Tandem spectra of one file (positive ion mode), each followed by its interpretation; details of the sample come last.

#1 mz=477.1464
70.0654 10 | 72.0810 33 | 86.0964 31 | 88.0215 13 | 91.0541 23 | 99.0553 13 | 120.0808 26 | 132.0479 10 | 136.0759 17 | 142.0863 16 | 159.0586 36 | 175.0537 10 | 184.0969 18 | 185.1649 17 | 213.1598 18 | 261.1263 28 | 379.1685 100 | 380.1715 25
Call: Likely formula C19H29N2O8PS ([M+H]+, ion C19H30N2O8PS+). Class: Carboxylic acids and derivatives. RT 3.0 min.
Candidates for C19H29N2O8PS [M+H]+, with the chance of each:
- CC(C)(COP(=O)(O)O)C(O)C(=O)NCCC(=O)NCCSC(=O)Cc1ccccc1 (in silico): 22%
- other: 78%
Annotated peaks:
- 70.0654 C4H8N+
- 72.0810 C4H10N+
- 86.0964 C5H12N+
- 88.0215 C3H6NS+
- 91.0541 C7H7+
- 99.0553 C4H7N2O+
- 120.0808 C8H10N+
- 132.0479 C5H10NOS+
- 136.0759 C8H10NO+
- 142.0863 C7H12NO2+
- 159.0586 C6H11N2OS+
- 184.0969 C9H14NO3+
- 185.1649 C10H21N2O+
- 213.1598 C11H21N2O2+
- 379.1685 C19H27N2O4S+

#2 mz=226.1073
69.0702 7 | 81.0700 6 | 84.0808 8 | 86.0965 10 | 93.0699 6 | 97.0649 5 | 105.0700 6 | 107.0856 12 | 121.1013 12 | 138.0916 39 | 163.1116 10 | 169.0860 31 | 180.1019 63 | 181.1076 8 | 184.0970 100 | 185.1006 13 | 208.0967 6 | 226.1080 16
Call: Likely formula C11H15NO4 ([M+H]+, ion C11H16NO4+). RT 2.9 min.
Annotated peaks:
- 69.0702 C5H9+
- 81.0700 C6H9+
- 84.0808 C5H10N+
- 86.0965 C5H12N+
- 93.0699 C7H9+
- 97.0649 C6H9O+
- 105.0700 C8H9+
- 107.0856 C8H11+
- 138.0916 C8H12NO+
- 169.0860 C9H13O3+
- 180.1019 C10H14NO2+
- 184.0970 C9H14NO3+
- 208.0967 C11H14NO3+
- 226.1080 precursor

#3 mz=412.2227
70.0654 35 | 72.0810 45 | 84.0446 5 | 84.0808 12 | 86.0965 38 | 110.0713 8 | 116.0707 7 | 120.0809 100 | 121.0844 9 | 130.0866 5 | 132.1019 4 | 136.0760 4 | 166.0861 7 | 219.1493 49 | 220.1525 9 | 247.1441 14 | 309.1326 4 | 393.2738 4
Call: Likely formula C23H29N3O4 ([M+H]+, ion C23H30N3O4+). RT 2.9 min.
Candidates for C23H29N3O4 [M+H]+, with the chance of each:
- Val-Phe-Phe, CC(C)C(N)C(=O)NC(Cc1ccccc1)C(=O)NC(Cc1ccccc1)C(=O)O: 8%
- Phe-Val-Phe, CC(C)C(NC(=O)C(N)Cc1ccccc1)C(=O)NC(Cc1ccccc1)C(=O)O: 4%
- other: 88%
Annotated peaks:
- 70.0654 C4H8N+
- 72.0810 C4H10N+
- 84.0446 C4H6NO+
- 84.0808 C5H10N+
- 86.0965 C5H12N+
- 110.0713 C5H8N3+
- 116.0707 C5H10NO2+
- 120.0809 C8H10N+
- 130.0866 C6H12NO2+
- 166.0861 C9H12NO2+
- 219.1493 C13H19N2O+
- 247.1441 C14H19N2O2+

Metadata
Species: Mus musculus
Acquired on: Q-Exactive
Preparation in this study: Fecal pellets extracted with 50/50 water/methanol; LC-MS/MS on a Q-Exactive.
Cage: 8
Genotype: LDLR knockout
Latitude and longitude as deposited: 32.84 N, 117.26 W
Time: collection 1
Dose: 6 weeks
Extract: 50/50 water/methanol
Material: feces
Treatment: room air control
Setting: On counter
Medium: high-fat diet
Project: Mouse Fecal Metabolites
Keywords: Mouse, Fecal, Feces
